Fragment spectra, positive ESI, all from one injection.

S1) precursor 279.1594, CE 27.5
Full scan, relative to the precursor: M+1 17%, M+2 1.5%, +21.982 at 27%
m/z = 57.071 rel_int = 190 id = C4H9+
m/z = 80.949 rel_int = 119
m/z = 149.024 rel_int = 999 id = C8H5O3+
m/z = 167.034 rel_int = 57 id = C8H7O4+
m/z = 191.071 rel_int = 133 id = C11H11O3+ loss of C5H12O
m/z = 209.081 rel_int = 169 id = C11H13O4+ loss of C5H10
ID: Likely formula C16H22O4 ([M+H]+, ion C16H23O4+). Likely class: Benzene and substituted derivatives. Observed at 146 s.
Candidates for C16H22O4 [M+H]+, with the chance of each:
2-O-pentan-2-yl 1-O-propyl benzene-1,2-dicarboxylate, CCCOC(=O)c1ccccc1C(=O)OC(C)CCC (6%)
Dibutyl phthalate, CCCCOC(=O)c1ccccc1C(=O)OCCCC (4%)
Diisobutyl phthalate, CC(C)COC(=O)c1ccccc1C(=O)OCC(C)C (3%)
none of these (87%)

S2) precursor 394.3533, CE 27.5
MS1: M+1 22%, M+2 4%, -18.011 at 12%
m/z = 57.071 rel_int = 151 id = C4H9+
m/z = 71.086 rel_int = 89 id = C5H11+
m/z = 80.949 rel_int = 137
m/z = 87.045 rel_int = 108 id = C4H7O2+
m/z = 89.060 rel_int = 725
m/z = 97.005 rel_int = 140
m/z = 97.009 rel_int = 236
m/z = 107.071 rel_int = 215 id = C4H11O3+
m/z = 133.086 rel_int = 663
m/z = 149.118 rel_int = 97 id = C7H17O3+
m/z = 151.097 rel_int = 109 id = C6H15O4+
m/z = 177.112 rel_int = 113
m/z = 195.123 rel_int = 999 id = C8H19O5+
m/z = 227.201 rel_int = 294
ID: Likely formula C21H44O5 ([M+NH4]+, ion C21H48NO5+). Likely class: Organooxygen compounds. Observed at 153 s.
Candidates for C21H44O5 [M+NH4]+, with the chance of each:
2-[2-[2-(2-tridecoxyethoxy)ethoxy]ethoxy]ethanol, CCCCCCCCCCCCCOCCOCCOCCOCCO (13%)
2-[2-[2-(2-tridecan-7-yloxyethoxy)ethoxy]ethoxy]ethanol, CCCCCCC(CCCCCC)OCCOCCOCCOCCO (6%)
CCCCCCCCCCCC(C)OCCOCCOCCOCCO (in silico) (4%)
none of these (77%)

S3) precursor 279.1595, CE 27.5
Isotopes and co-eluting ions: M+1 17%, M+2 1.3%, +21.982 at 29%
m/z = 57.071 rel_int = 193 id = C4H9+
m/z = 80.949 rel_int = 115
m/z = 149.024 rel_int = 999 id = C8H5O3+
m/z = 167.034 rel_int = 53 id = C8H7O4+
m/z = 191.071 rel_int = 132 id = C11H11O3+ loss of C5H12O
m/z = 209.081 rel_int = 178 id = C11H13O4+ loss of C5H10
ID: Likely formula C16H22O4 ([M+H]+, ion C16H23O4+). Likely class: Benzene and substituted derivatives. Observed at 167 s.
Candidates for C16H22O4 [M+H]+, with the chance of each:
2-O-pentan-2-yl 1-O-propyl benzene-1,2-dicarboxylate, CCCOC(=O)c1ccccc1C(=O)OC(C)CCC (6%)
Dibutyl phthalate, CCCCOC(=O)c1ccccc1C(=O)OCCCC (4%)
Diisobutyl phthalate, CC(C)COC(=O)c1ccccc1C(=O)OCC(C)C (3%)
none of these (87%)

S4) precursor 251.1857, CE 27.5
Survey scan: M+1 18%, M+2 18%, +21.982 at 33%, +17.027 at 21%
m/z = 57.034 rel_int = 72 id = C3H5O+
m/z = 57.071 rel_int = 59 id = C4H9+
m/z = 59.050 rel_int = 999 id = C3H7O+
m/z = 65.901 rel_int = 321
m/z = 89.060 rel_int = 75 id = C4H9O2+
m/z = 98.985 rel_int = 372
m/z = 101.097 rel_int = 224 id = C6H13O+
m/z = 117.091 rel_int = 206 id = C6H13O2+
m/z = 137.097 rel_int = 64 id = C9H13O+
m/z = 149.024 rel_int = 64
m/z = 153.070 rel_int = 79
m/z = 159.042 rel_int = 70
m/z = 233.037 rel_int = 66
m/z = 233.190 rel_int = 92
ID: Likely formula C12H26O5 ([M+H]+, ion C12H27O5+). Likely class: Organooxygen compounds. Observed at 106 s.
Candidates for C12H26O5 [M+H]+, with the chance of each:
Tetrapropylene glycol, CC(O)COC(C)COC(C)COC(C)CO (31%)
1-[2-[2-(2-hydroxypropoxy)propoxy]propoxy]propan-2-ol, CC(O)COCC(C)OCC(C)OCC(C)O (6%)
3-[3-[3-(3-hydroxypropoxy)propoxy]propoxy]propan-1-ol, OCCCOCCCOCCCOCCCO (5%)
CC(O)COC(C)COCC(C)OCC(C)O (3%)
none of these (55%)

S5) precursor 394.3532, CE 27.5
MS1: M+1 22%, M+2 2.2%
m/z = 57.071 rel_int = 104 id = C4H9+
m/z = 71.086 rel_int = 178 id = C5H11+
m/z = 80.949 rel_int = 136
m/z = 85.102 rel_int = 140 id = C6H13+
m/z = 89.060 rel_int = 913
m/z = 97.009 rel_int = 141
m/z = 107.071 rel_int = 154 id = C4H11O3+
m/z = 133.086 rel_int = 776
m/z = 149.117 rel_int = 117 id = C7H17O3+
m/z = 151.097 rel_int = 157 id = C6H15O4+
m/z = 163.097 rel_int = 77 id = C7H15O4+
m/z = 164.922 rel_int = 77
m/z = 177.113 rel_int = 107
m/z = 195.123 rel_int = 999 id = C8H19O5+
ID: Likely formula C21H44O5 ([M+NH4]+, ion C21H48NO5+). Likely class: Organooxygen compounds. Observed at 173 s.
Candidates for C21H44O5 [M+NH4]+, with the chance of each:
2-[2-[2-(2-tridecoxyethoxy)ethoxy]ethoxy]ethanol, CCCCCCCCCCCCCOCCOCCOCCOCCO (30%)
2-[2-[2-[2-(11-methyldodecoxy)ethoxy]ethoxy]ethoxy]ethanol, CC(C)CCCCCCCCCCOCCOCCOCCOCCO (5%)
none of these (65%)

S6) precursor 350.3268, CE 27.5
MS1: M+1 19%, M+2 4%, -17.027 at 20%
m/z = 57.071 rel_int = 194 id = C4H9+
m/z = 71.086 rel_int = 217 id = C5H11+
m/z = 85.102 rel_int = 153 id = C6H13+
m/z = 89.060 rel_int = 591
m/z = 90.977 rel_int = 107
m/z = 97.007 rel_int = 132
m/z = 107.071 rel_int = 129 id = C4H11O3+
m/z = 133.086 rel_int = 128
m/z = 149.118 rel_int = 81 id = C7H17O3+
m/z = 151.097 rel_int = 999 id = C6H15O4+
m/z = 164.921 rel_int = 441
m/z = 210.081 rel_int = 52
m/z = 222.879 rel_int = 81
m/z = 224.876 rel_int = 145
ID: Likely formula C19H40O4 ([M+NH4]+, ion C19H44NO4+). Likely class: Organooxygen compounds. Observed at 176 s.
Candidates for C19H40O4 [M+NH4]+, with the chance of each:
2-[2-(2-tridecoxyethoxy)ethoxy]ethanol, CCCCCCCCCCCCCOCCOCCOCCO (49%)
2-[2-(2-tridecan-2-yloxyethoxy)ethoxy]ethanol, CCCCCCCCCCCC(C)OCCOCCOCCO (5%)
none of these (46%)

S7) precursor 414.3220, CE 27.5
m/z = 57.071 rel_int = 280 id = C4H9+
m/z = 71.086 rel_int = 806 id = C5H11+
m/z = 80.949 rel_int = 348
m/z = 82.946 rel_int = 247
m/z = 85.102 rel_int = 291 id = C6H13+
m/z = 89.060 rel_int = 619
m/z = 90.977 rel_int = 513
m/z = 121.065 rel_int = 650 id = C8H9O+
m/z = 133.086 rel_int = 520
m/z = 165.091 rel_int = 883 id = C10H13O2+
m/z = 209.117 rel_int = 339 id = C12H17O3+
m/z = 220.935 rel_int = 349
m/z = 271.155 rel_int = 999 id = C14H23O5+
m/z = 327.078 rel_int = 385
ID: Likely formula C23H40O5 ([M+NH4]+, ion C23H44NO5+). Observed at 150 s.
Candidates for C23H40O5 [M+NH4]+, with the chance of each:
CCCCCCC(C)(C)c1ccc(OCCOCCOCCOCCO)cc1 (30%)
nonoxynol 4, CCCCCCCCCc1ccc(OCCOCCOCCOCCO)cc1 (19%)
none of these (51%)

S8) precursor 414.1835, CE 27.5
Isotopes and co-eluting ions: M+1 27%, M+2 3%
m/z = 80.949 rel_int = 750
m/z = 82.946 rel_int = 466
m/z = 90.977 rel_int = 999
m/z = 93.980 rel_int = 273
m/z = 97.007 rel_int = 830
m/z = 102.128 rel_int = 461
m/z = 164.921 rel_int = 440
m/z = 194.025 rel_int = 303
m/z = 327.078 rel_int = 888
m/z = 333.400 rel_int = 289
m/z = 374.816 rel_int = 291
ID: Unassigned. Observed at 107 s.

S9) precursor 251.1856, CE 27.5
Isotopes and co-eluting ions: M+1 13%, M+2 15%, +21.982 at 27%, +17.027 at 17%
m/z = 57.034 rel_int = 55 id = C3H5O+
m/z = 57.071 rel_int = 50 id = C4H9+
m/z = 59.050 rel_int = 999 id = C3H7O+
m/z = 61.066 rel_int = 44 id = C3H9O+
m/z = 83.086 rel_int = 51 id = C6H11+
m/z = 89.060 rel_int = 69 id = C4H9O2+
m/z = 95.050 rel_int = 109 id = C6H7O+
m/z = 97.008 rel_int = 64
m/z = 98.985 rel_int = 397
m/z = 101.097 rel_int = 271 id = C6H13O+
m/z = 117.091 rel_int = 286 id = C6H13O2+
m/z = 153.070 rel_int = 139
m/z = 159.042 rel_int = 116
m/z = 233.036 rel_int = 114
ID: Likely formula C12H26O5 ([M+H]+, ion C12H27O5+). Likely class: Organooxygen compounds. Observed at 161 s.
Candidates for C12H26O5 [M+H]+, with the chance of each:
Tetrapropylene glycol, CC(O)COC(C)COC(C)COC(C)CO (31%)
1-[2-[2-(2-hydroxypropoxy)propoxy]propoxy]propan-2-ol, CC(O)COCC(C)OCC(C)OCC(C)O (6%)
3-[3-[3-(3-hydroxypropoxy)propoxy]propoxy]propan-1-ol, OCCCOCCCOCCCOCCCO (5%)
CC(O)COC(C)COCC(C)OCC(C)O (3%)
none of these (55%)

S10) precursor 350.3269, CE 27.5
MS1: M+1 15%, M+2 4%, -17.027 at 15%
m/z = 57.071 rel_int = 274 id = C4H9+
m/z = 59.007 rel_int = 62
m/z = 71.086 rel_int = 316 id = C5H11+
m/z = 85.102 rel_int = 135 id = C6H13+
m/z = 87.045 rel_int = 110 id = C4H7O2+
m/z = 89.060 rel_int = 747
m/z = 90.977 rel_int = 178
m/z = 97.006 rel_int = 95
m/z = 97.008 rel_int = 157
m/z = 107.071 rel_int = 133 id = C4H11O3+
m/z = 133.086 rel_int = 265
m/z = 151.097 rel_int = 999 id = C6H15O4+
m/z = 164.921 rel_int = 504
m/z = 227.201 rel_int = 87
ID: Likely formula C19H40O4 ([M+NH4]+, ion C19H44NO4+). Likely class: Organooxygen compounds. Observed at 166 s.
Candidates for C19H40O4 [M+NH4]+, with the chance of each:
2-[2-(2-tridecoxyethoxy)ethoxy]ethanol, CCCCCCCCCCCCCOCCOCCOCCO (49%)
2-[2-(2-tridecan-2-yloxyethoxy)ethoxy]ethanol, CCCCCCCCCCCC(C)OCCOCCOCCO (5%)
none of these (46%)

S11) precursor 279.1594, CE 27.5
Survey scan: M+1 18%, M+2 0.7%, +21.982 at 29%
m/z = 57.071 rel_int = 201 id = C4H9+
m/z = 80.949 rel_int = 116
m/z = 149.024 rel_int = 999 id = C8H5O3+
m/z = 167.034 rel_int = 48 id = C8H7O4+
m/z = 191.071 rel_int = 138 id = C11H11O3+ loss of C5H12O
m/z = 209.081 rel_int = 186 id = C11H13O4+ loss of C5H10
ID: Likely formula C16H22O4 ([M+H]+, ion C16H23O4+). Likely class: Benzene and substituted derivatives. Observed at 135 s.
Candidates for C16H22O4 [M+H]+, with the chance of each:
2-O-pentan-2-yl 1-O-propyl benzene-1,2-dicarboxylate, CCCOC(=O)c1ccccc1C(=O)OC(C)CCC (6%)
Dibutyl phthalate, CCCCOC(=O)c1ccccc1C(=O)OCCCC (4%)
Diisobutyl phthalate, CC(C)COC(=O)c1ccccc1C(=O)OCC(C)C (3%)
none of these (87%)

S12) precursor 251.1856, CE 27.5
m/z = 53.039 rel_int = 45 id = C4H5+
m/z = 57.034 rel_int = 64 id = C3H5O+
m/z = 57.071 rel_int = 55 id = C4H9+
m/z = 59.050 rel_int = 999 id = C3H7O+
m/z = 89.060 rel_int = 86 id = C4H9O2+
m/z = 95.050 rel_int = 65 id = C6H7O+
m/z = 97.006 rel_int = 50
m/z = 97.009 rel_int = 54
m/z = 98.985 rel_int = 516
m/z = 101.097 rel_int = 257 id = C6H13O+
m/z = 117.091 rel_int = 210 id = C6H13O2+
m/z = 153.070 rel_int = 236
m/z = 159.042 rel_int = 98
m/z = 233.037 rel_int = 91
ID: Likely formula C12H26O5 ([M+H]+, ion C12H27O5+). Likely class: Organooxygen compounds. Observed at 172 s.
Candidates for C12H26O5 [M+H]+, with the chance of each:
Tetrapropylene glycol, CC(O)COC(C)COC(C)COC(C)CO (31%)
1-[2-[2-(2-hydroxypropoxy)propoxy]propoxy]propan-2-ol, CC(O)COCC(C)OCC(C)OCC(C)O (6%)
3-[3-[3-(3-hydroxypropoxy)propoxy]propoxy]propan-1-ol, OCCCOCCCOCCCOCCCO (5%)
CC(O)COC(C)COCC(C)OCC(C)O (3%)
none of these (55%)

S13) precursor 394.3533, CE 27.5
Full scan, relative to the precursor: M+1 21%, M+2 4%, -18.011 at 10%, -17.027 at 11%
m/z = 57.071 rel_int = 69 id = C4H9+
m/z = 58.027 rel_int = 54
m/z = 67.095 rel_int = 60
m/z = 80.949 rel_int = 151
m/z = 89.060 rel_int = 669
m/z = 90.977 rel_int = 51
m/z = 97.007 rel_int = 161
m/z = 107.071 rel_int = 142 id = C4H11O3+
m/z = 133.086 rel_int = 520
m/z = 149.118 rel_int = 107 id = C7H17O3+
m/z = 151.097 rel_int = 194 id = C6H15O4+
m/z = 177.113 rel_int = 127
m/z = 195.123 rel_int = 999 id = C8H19O5+
m/z = 310.360 rel_int = 76
ID: Likely formula C21H44O5 ([M+NH4]+, ion C21H48NO5+). Likely class: Organooxygen compounds. Observed at 163 s.
Candidates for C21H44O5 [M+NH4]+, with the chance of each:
2-[2-[2-(2-tridecoxyethoxy)ethoxy]ethoxy]ethanol, CCCCCCCCCCCCCOCCOCCOCCOCCO (13%)
2-[2-[2-(2-tridecan-7-yloxyethoxy)ethoxy]ethoxy]ethanol, CCCCCCC(CCCCCC)OCCOCCOCCOCCO (6%)
CCCCCCCCCCCC(C)OCCOCCOCCOCCO (in silico) (4%)
none of these (77%)

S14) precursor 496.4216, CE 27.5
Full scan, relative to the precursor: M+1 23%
m/z = 57.071 rel_int = 140 id = C4H9+
m/z = 71.086 rel_int = 154 id = C5H11+
m/z = 85.102 rel_int = 141 id = C6H13+
m/z = 89.060 rel_int = 999
m/z = 90.978 rel_int = 56
m/z = 97.006 rel_int = 103
m/z = 117.055 rel_int = 112 id = C5H9O3+
m/z = 133.086 rel_int = 754
m/z = 149.118 rel_int = 130 id = C7H17O3+
m/z = 164.921 rel_int = 161
m/z = 177.113 rel_int = 209
m/z = 232.908 rel_int = 150
m/z = 283.176 rel_int = 153 id = C12H27O7+
m/z = 292.864 rel_int = 89
ID: Likely formula C26H54O7 ([M+NH4]+, ion C26H58NO7+). Observed at 171 s.
Candidates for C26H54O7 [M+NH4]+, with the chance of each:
3,6,9,12,15,18-Hexaoxadotriacontan-1-ol, CCCCCCCCCCCCCCOCCOCCOCCOCCOCCOCCO (30%)
CCCCCCCCCCCCC(C)OCCOCCOCCOCCOCCOCCO (in silico) (5%)
none of these (65%)

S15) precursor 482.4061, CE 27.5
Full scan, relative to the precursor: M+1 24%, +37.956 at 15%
m/z = 80.949 rel_int = 163
m/z = 82.946 rel_int = 109
m/z = 89.060 rel_int = 800
m/z = 90.977 rel_int = 149
m/z = 97.006 rel_int = 146
m/z = 97.009 rel_int = 121
m/z = 133.086 rel_int = 999
m/z = 164.921 rel_int = 91
m/z = 177.112 rel_int = 227
m/z = 220.934 rel_int = 160
m/z = 278.893 rel_int = 104
m/z = 283.176 rel_int = 241 id = C12H27O7+
m/z = 288.923 rel_int = 144
m/z = 306.852 rel_int = 304
ID: Likely formula C25H52O7 ([M+NH4]+, ion C25H56NO7+). Likely class: Organooxygen compounds. Observed at 121 s.
Candidates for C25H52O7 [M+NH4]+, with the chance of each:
CCCCCCCCCCCCCOCCOCCOCCOCCOCCOCCO (29%)
CC(C)CCCCCCCCCCOCCOCCOCCOCCOCCOCCO (4%)
CCCCCCCCCCCC(C)OCCOCCOCCOCCOCCOCCO (in silico) (4%)
none of these (63%)

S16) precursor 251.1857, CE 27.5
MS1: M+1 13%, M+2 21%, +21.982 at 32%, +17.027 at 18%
m/z = 57.034 rel_int = 84 id = C3H5O+
m/z = 57.071 rel_int = 55 id = C4H9+
m/z = 59.050 rel_int = 999 id = C3H7O+
m/z = 75.045 rel_int = 50 id = C3H7O2+
m/z = 89.060 rel_int = 74 id = C4H9O2+
m/z = 95.050 rel_int = 56 id = C6H7O+
m/z = 97.006 rel_int = 69
m/z = 98.985 rel_int = 332
m/z = 101.097 rel_int = 299 id = C6H13O+
m/z = 117.091 rel_int = 189 id = C6H13O2+
m/z = 153.070 rel_int = 74
m/z = 159.042 rel_int = 80
m/z = 233.037 rel_int = 77
m/z = 233.191 rel_int = 64
ID: Likely formula C12H26O5 ([M+H]+, ion C12H27O5+). Likely class: Organooxygen compounds. Observed at 95 s.
Candidates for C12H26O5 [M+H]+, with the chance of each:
Tetrapropylene glycol, CC(O)COC(C)COC(C)COC(C)CO (31%)
1-[2-[2-(2-hydroxypropoxy)propoxy]propoxy]propan-2-ol, CC(O)COCC(C)OCC(C)OCC(C)O (6%)
3-[3-[3-(3-hydroxypropoxy)propoxy]propoxy]propan-1-ol, OCCCOCCCOCCCOCCCO (5%)
CC(O)COC(C)COCC(C)OCC(C)O (3%)
none of these (55%)

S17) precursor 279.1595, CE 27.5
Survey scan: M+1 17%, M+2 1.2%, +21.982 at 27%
m/z = 57.071 rel_int = 205 id = C4H9+
m/z = 80.949 rel_int = 116
m/z = 149.024 rel_int = 999 id = C8H5O3+
m/z = 167.034 rel_int = 47 id = C8H7O4+
m/z = 191.071 rel_int = 126 id = C11H11O3+ loss of C5H12O
m/z = 209.081 rel_int = 204 id = C11H13O4+ loss of C5H10
ID: Likely formula C16H22O4 ([M+H]+, ion C16H23O4+). Likely class: Benzene and substituted derivatives. Observed at 157 s.
Candidates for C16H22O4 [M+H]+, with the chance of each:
2-O-pentan-2-yl 1-O-propyl benzene-1,2-dicarboxylate, CCCOC(=O)c1ccccc1C(=O)OC(C)CCC (6%)
Dibutyl phthalate, CCCCOC(=O)c1ccccc1C(=O)OCCCC (4%)
Diisobutyl phthalate, CC(C)COC(=O)c1ccccc1C(=O)OCC(C)C (3%)
none of these (87%)

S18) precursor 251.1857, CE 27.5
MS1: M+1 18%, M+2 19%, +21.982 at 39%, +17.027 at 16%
m/z = 57.034 rel_int = 97 id = C3H5O+
m/z = 59.050 rel_int = 999 id = C3H7O+
m/z = 65.881 rel_int = 231
m/z = 65.883 rel_int = 106
m/z = 89.060 rel_int = 95 id = C4H9O2+
m/z = 98.985 rel_int = 446
m/z = 101.097 rel_int = 301 id = C6H13O+
m/z = 117.092 rel_int = 198 id = C6H13O2+
m/z = 153.070 rel_int = 127
m/z = 159.042 rel_int = 143
m/z = 191.180 rel_int = 72
m/z = 195.115 rel_int = 237
m/z = 223.146 rel_int = 73
m/z = 233.037 rel_int = 78
ID: Likely formula C12H26O5 ([M+H]+, ion C12H27O5+). Observed at 118 s.
Candidates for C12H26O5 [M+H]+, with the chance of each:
Tetrapropylene glycol, CC(O)COC(C)COC(C)COC(C)CO (31%)
1-[2-[2-(2-hydroxypropoxy)propoxy]propoxy]propan-2-ol, CC(O)COCC(C)OCC(C)OCC(C)O (6%)
3-[3-[3-(3-hydroxypropoxy)propoxy]propoxy]propan-1-ol, OCCCOCCCOCCCOCCCO (5%)
CC(O)COC(C)COCC(C)OCC(C)O (3%)
none of these (55%)

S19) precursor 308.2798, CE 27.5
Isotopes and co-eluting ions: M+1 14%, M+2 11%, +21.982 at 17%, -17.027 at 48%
m/z = 57.071 rel_int = 245 id = C4H9+
m/z = 66.031 rel_int = 657
m/z = 66.033 rel_int = 351
m/z = 71.086 rel_int = 471 id = C5H11+
m/z = 85.102 rel_int = 323 id = C6H13+
m/z = 89.060 rel_int = 878
m/z = 97.006 rel_int = 195
m/z = 97.009 rel_int = 162
m/z = 101.060 rel_int = 175 id = C5H9O2+
m/z = 133.086 rel_int = 247
m/z = 151.097 rel_int = 999 id = C6H15O4+
m/z = 164.921 rel_int = 945
m/z = 166.917 rel_int = 227
m/z = 222.880 rel_int = 157
ID: The ion is C16H38NO4+. Likely class: Organooxygen compounds. Observed at 177 s.

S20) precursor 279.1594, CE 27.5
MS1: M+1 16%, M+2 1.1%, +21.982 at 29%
m/z = 57.071 rel_int = 186 id = C4H9+
m/z = 80.949 rel_int = 78
m/z = 149.024 rel_int = 999 id = C8H5O3+
m/z = 167.034 rel_int = 51 id = C8H7O4+
m/z = 191.071 rel_int = 137 id = C11H11O3+ loss of C5H12O
m/z = 209.081 rel_int = 189 id = C11H13O4+ loss of C5H10
ID: Likely formula C16H22O4 ([M+H]+, ion C16H23O4+). Likely class: Benzene and substituted derivatives. Observed at 178 s.
Candidates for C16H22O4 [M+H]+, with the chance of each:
2-O-pentan-2-yl 1-O-propyl benzene-1,2-dicarboxylate, CCCOC(=O)c1ccccc1C(=O)OC(C)CCC (6%)
Dibutyl phthalate, CCCCOC(=O)c1ccccc1C(=O)OCCCC (4%)
Diisobutyl phthalate, CC(C)COC(=O)c1ccccc1C(=O)OCC(C)C (3%)
none of these (87%)

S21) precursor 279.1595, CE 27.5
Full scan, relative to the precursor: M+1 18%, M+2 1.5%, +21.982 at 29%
m/z = 57.071 rel_int = 187 id = C4H9+
m/z = 65.956 rel_int = 120
m/z = 80.949 rel_int = 272
m/z = 97.007 rel_int = 35
m/z = 149.024 rel_int = 999 id = C8H5O3+
m/z = 164.921 rel_int = 31
m/z = 167.034 rel_int = 45 id = C8H7O4+
m/z = 191.071 rel_int = 134 id = C11H11O3+ loss of C5H12O
m/z = 209.081 rel_int = 146 id = C11H13O4+ loss of C5H10
ID: Likely formula C16H22O4 ([M+H]+, ion C16H23O4+). Likely class: Benzene and substituted derivatives. Observed at 103 s.
Candidates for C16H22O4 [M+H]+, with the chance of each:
2-O-pentan-2-yl 1-O-propyl benzene-1,2-dicarboxylate, CCCOC(=O)c1ccccc1C(=O)OC(C)CCC (5%)
Dibutyl phthalate, CCCCOC(=O)c1ccccc1C(=O)OCCCC (4%)
Diisobutyl phthalate, CC(C)COC(=O)c1ccccc1C(=O)OCC(C)C (3%)
none of these (88%)

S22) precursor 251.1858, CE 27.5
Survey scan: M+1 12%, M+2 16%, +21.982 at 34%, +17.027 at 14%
m/z = 57.034 rel_int = 76 id = C3H5O+
m/z = 57.071 rel_int = 63 id = C4H9+
m/z = 59.050 rel_int = 999 id = C3H7O+
m/z = 89.060 rel_int = 83 id = C4H9O2+
m/z = 95.050 rel_int = 40
m/z = 97.008 rel_int = 67
m/z = 98.985 rel_int = 398
m/z = 101.097 rel_int = 321 id = C6H13O+
m/z = 117.091 rel_int = 212 id = C6H13O2+
m/z = 153.070 rel_int = 157
m/z = 159.042 rel_int = 95
m/z = 195.114 rel_int = 65
m/z = 233.037 rel_int = 105
m/z = 233.154 rel_int = 45
ID: Likely formula C12H26O5 ([M+H]+, ion C12H27O5+). Likely class: Organooxygen compounds. Observed at 128 s.
Candidates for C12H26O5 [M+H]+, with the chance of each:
Tetrapropylene glycol, CC(O)COC(C)COC(C)COC(C)CO (31%)
1-[2-[2-(2-hydroxypropoxy)propoxy]propoxy]propan-2-ol, CC(O)COCC(C)OCC(C)OCC(C)O (6%)
3-[3-[3-(3-hydroxypropoxy)propoxy]propoxy]propan-1-ol, OCCCOCCCOCCCOCCCO (5%)
CC(O)COC(C)COCC(C)OCC(C)O (3%)
none of these (55%)

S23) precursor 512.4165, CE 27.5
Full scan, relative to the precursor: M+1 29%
m/z = 57.071 rel_int = 33
m/z = 80.949 rel_int = 33
m/z = 89.060 rel_int = 822 id = C4H9O2+
m/z = 97.008 rel_int = 46
m/z = 107.071 rel_int = 47 id = C4H11O3+
m/z = 133.086 rel_int = 999 id = C6H13O3+
m/z = 149.118 rel_int = 110 id = C7H17O3+
m/z = 177.112 rel_int = 214 id = C8H17O4+
m/z = 239.149 rel_int = 47 id = C10H23O6+
m/z = 283.176 rel_int = 34
m/z = 327.202 rel_int = 201 id = C14H31O8+
ID: Likely formula C26H54O8 ([M+NH4]+, ion C26H58NO8+). Likely class: Organooxygen compounds. Observed at 146 s.
Candidates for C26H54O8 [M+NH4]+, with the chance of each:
Dodecylheptaglycol, CCCCCCCCCCCCOCCOCCOCCOCCOCCOCCOCCO (32%)
CCCCCCCCCCC(C)OCCOCCOCCOCCOCCOCCOCCO (in silico) (4%)
none of these (64%)

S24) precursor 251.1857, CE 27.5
m/z = 57.034 rel_int = 78 id = C3H5O+
m/z = 59.050 rel_int = 999 id = C3H7O+
m/z = 75.045 rel_int = 49 id = C3H7O2+
m/z = 89.060 rel_int = 81 id = C4H9O2+
m/z = 95.050 rel_int = 85 id = C6H7O+
m/z = 97.006 rel_int = 53
m/z = 98.985 rel_int = 454
m/z = 101.097 rel_int = 283 id = C6H13O+
m/z = 117.091 rel_int = 154 id = C6H13O2+
m/z = 123.081 rel_int = 48 id = C8H11O+
m/z = 153.070 rel_int = 106
m/z = 159.042 rel_int = 81
m/z = 233.037 rel_int = 85
m/z = 233.154 rel_int = 40
ID: Likely formula C12H26O5 ([M+H]+, ion C12H27O5+). Likely class: Organooxygen compounds. Observed at 139 s.
Candidates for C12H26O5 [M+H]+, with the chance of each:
Tetrapropylene glycol, CC(O)COC(C)COC(C)COC(C)CO (31%)
1-[2-[2-(2-hydroxypropoxy)propoxy]propoxy]propan-2-ol, CC(O)COCC(C)OCC(C)OCC(C)O (6%)
3-[3-[3-(3-hydroxypropoxy)propoxy]propoxy]propan-1-ol, OCCCOCCCOCCCOCCCO (5%)
CC(O)COC(C)COCC(C)OCC(C)O (3%)
none of these (55%)

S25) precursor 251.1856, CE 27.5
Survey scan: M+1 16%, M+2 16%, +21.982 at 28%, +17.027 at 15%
m/z = 57.034 rel_int = 67 id = C3H5O+
m/z = 57.071 rel_int = 50 id = C4H9+
m/z = 59.050 rel_int = 999 id = C3H7O+
m/z = 83.086 rel_int = 75 id = C6H11+
m/z = 89.060 rel_int = 147 id = C4H9O2+
m/z = 95.050 rel_int = 92 id = C6H7O+
m/z = 97.008 rel_int = 81
m/z = 98.985 rel_int = 465
m/z = 101.097 rel_int = 370 id = C6H13O+
m/z = 117.091 rel_int = 225 id = C6H13O2+
m/z = 153.070 rel_int = 104
m/z = 159.042 rel_int = 122
m/z = 233.036 rel_int = 130
m/z = 233.154 rel_int = 62
ID: Likely formula C12H26O5 ([M+H]+, ion C12H27O5+). Likely class: Organooxygen compounds. Observed at 150 s.
Candidates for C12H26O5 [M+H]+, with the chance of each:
Tetrapropylene glycol, CC(O)COC(C)COC(C)COC(C)CO (31%)
1-[2-[2-(2-hydroxypropoxy)propoxy]propoxy]propan-2-ol, CC(O)COCC(C)OCC(C)OCC(C)O (6%)
3-[3-[3-(3-hydroxypropoxy)propoxy]propoxy]propan-1-ol, OCCCOCCCOCCCOCCCO (5%)
CC(O)COC(C)COCC(C)OCC(C)O (3%)
none of these (55%)

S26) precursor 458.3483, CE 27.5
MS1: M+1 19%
m/z = 65.986 rel_int = 876
m/z = 65.988 rel_int = 589
m/z = 71.086 rel_int = 598 id = C5H11+
m/z = 89.060 rel_int = 952
m/z = 90.977 rel_int = 245
m/z = 97.009 rel_int = 267
m/z = 121.065 rel_int = 669 id = C8H9O+
m/z = 128.954 rel_int = 325
m/z = 133.086 rel_int = 806
m/z = 165.091 rel_int = 999 id = C10H13O2+
m/z = 209.118 rel_int = 298 id = C12H17O3+
m/z = 247.206 rel_int = 315 id = C17H27O+
m/z = 291.232 rel_int = 537
m/z = 315.181 rel_int = 981 id = C16H27O6+
ID: Likely formula C25H44O6 ([M+NH4]+, ion C25H48NO6+). Observed at 145 s.
Candidates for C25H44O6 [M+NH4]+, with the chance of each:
CCCCCCC(C)(C)c1ccc(OCCOCCOCCOCCOCCO)cc1 (11%)
CCCCCCCCCc1ccc(OCCOCCOCCOCCOCCO)cc1 (8%)
none of these (81%)

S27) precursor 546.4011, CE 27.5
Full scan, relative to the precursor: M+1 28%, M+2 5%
m/z = 57.071 rel_int = 184 id = C4H9+
m/z = 71.086 rel_int = 321 id = C5H11+
m/z = 85.102 rel_int = 332 id = C6H13+
m/z = 89.060 rel_int = 999
m/z = 121.065 rel_int = 296 id = C8H9O+
m/z = 133.086 rel_int = 849
m/z = 147.081 rel_int = 159 id = C10H11O+
m/z = 165.091 rel_int = 297 id = C10H13O2+
m/z = 177.113 rel_int = 147
m/z = 209.118 rel_int = 157 id = C12H17O3+
m/z = 216.923 rel_int = 211
m/z = 226.952 rel_int = 149
m/z = 247.207 rel_int = 321 id = C17H27O+
m/z = 291.232 rel_int = 425 id = C19H31O2+
ID: Likely formula C29H52O8 ([M+NH4]+, ion C29H56NO8+). Likely class: Phenol ethers. Observed at 139 s.
Candidates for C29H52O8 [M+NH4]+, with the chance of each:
CCCCCCCCCc1ccc(OCCOCCOCCOCCOCCOCCOCCO)cc1 (49%)
CCCCCCC(C)(C)c1ccc(OCCOCCOCCOCCOCCOCCOCCO)cc1 (6%)
CCC(C)CCC(CC)c1ccc(OCCOCCOCCOCCOCCOCCOCCO)cc1 (5%)
CC(C)CCCCCCc1ccc(OCCOCCOCCOCCOCCOCCOCCO)cc1 (3%)
none of these (37%)

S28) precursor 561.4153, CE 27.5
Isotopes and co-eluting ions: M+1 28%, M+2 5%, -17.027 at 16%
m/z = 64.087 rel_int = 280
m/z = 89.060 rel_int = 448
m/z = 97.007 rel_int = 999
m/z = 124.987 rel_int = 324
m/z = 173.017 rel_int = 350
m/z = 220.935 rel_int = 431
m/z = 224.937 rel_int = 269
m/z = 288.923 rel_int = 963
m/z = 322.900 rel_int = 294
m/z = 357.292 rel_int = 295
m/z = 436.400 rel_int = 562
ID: No annotation. Observed at 172 s.

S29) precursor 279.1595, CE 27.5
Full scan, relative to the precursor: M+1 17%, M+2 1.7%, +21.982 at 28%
m/z = 57.071 rel_int = 157 id = C4H9+
m/z = 80.949 rel_int = 78
m/z = 149.024 rel_int = 999 id = C8H5O3+
m/z = 167.034 rel_int = 41 id = C8H7O4+
m/z = 191.071 rel_int = 135 id = C11H11O3+ loss of C5H12O
m/z = 209.081 rel_int = 169 id = C11H13O4+ loss of C5H10
ID: Likely formula C16H22O4 ([M+H]+, ion C16H23O4+). Likely class: Benzene and substituted derivatives. Observed at 124 s.
Candidates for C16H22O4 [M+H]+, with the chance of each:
2-O-pentan-2-yl 1-O-propyl benzene-1,2-dicarboxylate, CCCOC(=O)c1ccccc1C(=O)OC(C)CCC (6%)
Dibutyl phthalate, CCCCOC(=O)c1ccccc1C(=O)OCCCC (4%)
Diisobutyl phthalate, CC(C)COC(=O)c1ccccc1C(=O)OCC(C)C (3%)
none of these (87%)

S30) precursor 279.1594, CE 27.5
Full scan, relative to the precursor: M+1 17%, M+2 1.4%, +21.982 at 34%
m/z = 57.071 rel_int = 115 id = C4H9+
m/z = 149.024 rel_int = 999 id = C8H5O3+
m/z = 167.034 rel_int = 33
m/z = 191.071 rel_int = 69 id = C11H11O3+ loss of C5H12O
m/z = 209.081 rel_int = 87 id = C11H13O4+ loss of C5H10
ID: Likely formula C16H22O4 ([M+H]+, ion C16H23O4+). Likely class: Benzene and substituted derivatives. Observed at 114 s.
Candidates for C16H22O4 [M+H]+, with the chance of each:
2-O-pentan-2-yl 1-O-propyl benzene-1,2-dicarboxylate, CCCOC(=O)c1ccccc1C(=O)OC(C)CCC (6%)
Dibutyl phthalate, CCCCOC(=O)c1ccccc1C(=O)OCCCC (4%)
Diisobutyl phthalate, CC(C)COC(=O)c1ccccc1C(=O)OCC(C)C (3%)
none of these (87%)

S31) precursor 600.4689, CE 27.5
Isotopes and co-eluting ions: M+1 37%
m/z = 56.905 rel_int = 52
m/z = 57.071 rel_int = 211 id = C4H9+
m/z = 71.086 rel_int = 173 id = C5H11+
m/z = 85.102 rel_int = 161 id = C6H13+
m/z = 87.045 rel_int = 141
m/z = 89.060 rel_int = 999 id = C4H9O2+
m/z = 97.007 rel_int = 290
m/z = 107.071 rel_int = 79
m/z = 133.086 rel_int = 808 id = C6H13O3+
m/z = 149.117 rel_int = 138
m/z = 177.113 rel_int = 154 id = C8H17O4+
m/z = 240.212 rel_int = 64
m/z = 368.346 rel_int = 55
m/z = 397.359 rel_int = 66
ID: C30H62O10, [M+NH4]+: Polidocanol or an isomer (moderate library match). CCCCCCCCCCCCOCCOCCOCCOCCOCCOCCOCCOCCOCCO Chain, branch and double-bond positions are not determined. Belongs to Organic oxygen compounds / Organooxygen compounds. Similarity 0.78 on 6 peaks. Observed at 178 s.

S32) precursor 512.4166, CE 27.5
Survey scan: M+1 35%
m/z = 61.905 rel_int = 69
m/z = 89.060 rel_int = 999 id = C4H9O2+
m/z = 97.007 rel_int = 223
m/z = 133.086 rel_int = 979 id = C6H13O3+
m/z = 149.118 rel_int = 154 id = C7H17O3+
m/z = 164.921 rel_int = 113
m/z = 177.112 rel_int = 291 id = C8H17O4+
m/z = 315.875 rel_int = 88
m/z = 327.203 rel_int = 133 id = C14H31O8+
m/z = 351.010 rel_int = 69
ID: Likely formula C26H54O8 ([M+NH4]+, ion C26H58NO8+). Likely class: Organooxygen compounds. Observed at 159 s.
Candidates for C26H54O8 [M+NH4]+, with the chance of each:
Dodecylheptaglycol, CCCCCCCCCCCCOCCOCCOCCOCCOCCOCCOCCO (32%)
CCCCCCCCCCC(C)OCCOCCOCCOCCOCCOCCOCCO (in silico) (4%)
none of these (64%)

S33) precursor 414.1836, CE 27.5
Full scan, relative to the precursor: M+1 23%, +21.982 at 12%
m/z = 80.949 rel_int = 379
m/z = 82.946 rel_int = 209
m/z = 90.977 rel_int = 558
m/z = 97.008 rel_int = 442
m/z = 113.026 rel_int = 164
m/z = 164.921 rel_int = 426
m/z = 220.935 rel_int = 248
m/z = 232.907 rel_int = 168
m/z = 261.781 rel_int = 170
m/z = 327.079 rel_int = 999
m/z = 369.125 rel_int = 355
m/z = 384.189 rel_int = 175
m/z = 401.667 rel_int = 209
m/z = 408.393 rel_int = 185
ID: No annotation. Observed at 138 s.

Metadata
Sample origin: Homo sapiens
Acquired on: Thermo Q Exactive Orbitrap
Run details: method: ACN phase; reversed phase C18; positive mode; treatment: adipogenic differentiation cocktail; extract: ACN phase; strain: TERT-hWA; material: Adipocyte spheroids; time: day 6
Project: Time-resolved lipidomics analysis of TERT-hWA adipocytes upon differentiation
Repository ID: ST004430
